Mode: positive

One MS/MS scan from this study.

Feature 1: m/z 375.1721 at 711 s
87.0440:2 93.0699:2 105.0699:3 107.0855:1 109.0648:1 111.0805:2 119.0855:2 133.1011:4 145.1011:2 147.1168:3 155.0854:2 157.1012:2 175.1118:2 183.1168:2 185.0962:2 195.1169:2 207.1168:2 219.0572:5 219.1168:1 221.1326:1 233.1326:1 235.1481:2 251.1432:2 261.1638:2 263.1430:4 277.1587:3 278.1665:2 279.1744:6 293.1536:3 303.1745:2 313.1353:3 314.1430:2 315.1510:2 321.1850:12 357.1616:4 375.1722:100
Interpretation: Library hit: Cyproterone; C22H27ClO3; [M+H]+; CC(=O)C1(O)CCC2C3C=C(Cl)C4=CC(=O)C5CC5C4(C)C3CCC21C. Belongs to Steroids and steroid derivatives.
Peak formulas, by exact mass: 375.1722: C22H28ClO3+ (precursor) | 321.1850: C22H25O2+ loss of H3ClO | 314.1430: C20H23ClO+• | 313.1353: C20H22ClO+ loss of C2H6O2 | 303.1745: C22H23O+ loss of H5ClO2 | 293.1536: C20H21O2+ loss of C2H7ClO | 279.1744: C20H23O+ loss of C2H5ClO2 | 278.1665: C20H22O+• | 277.1587: C20H21O+ loss of C2H7ClO2 | 263.1430: C19H19O+ loss of C3H9ClO2 | 261.1638: C20H21+ loss of C2H7ClO3 | 251.1432: C18H19O+ loss of C4H9ClO2 | 235.1481: C18H19+ loss of C4H9ClO3 | 221.1326: C17H17+ loss of C5H11ClO3 | 219.0572: C13H12ClO+ loss of C9H16O2 | 207.1168: C16H15+ loss of C6H13ClO3 | 195.1169: C15H15+ loss of C7H13ClO3 | 185.0962: C13H13O+ loss of C9H15ClO2 | 183.1168: C14H15+ loss of C8H13ClO3 | 175.1118: C12H15O+ | 157.1012: C12H13+ | 155.0854: C12H11+ | 147.1168: C11H15+ | 145.1011: C11H13+ | 133.1011: C10H13+ | 119.0855: C9H11+ | 111.0805: C7H11O+ | 109.0648: C7H9O+ | 107.0855: C8H11+ | 105.0699: C8H9+ | 93.0699: C7H9+ | 87.0440: C4H7O2+
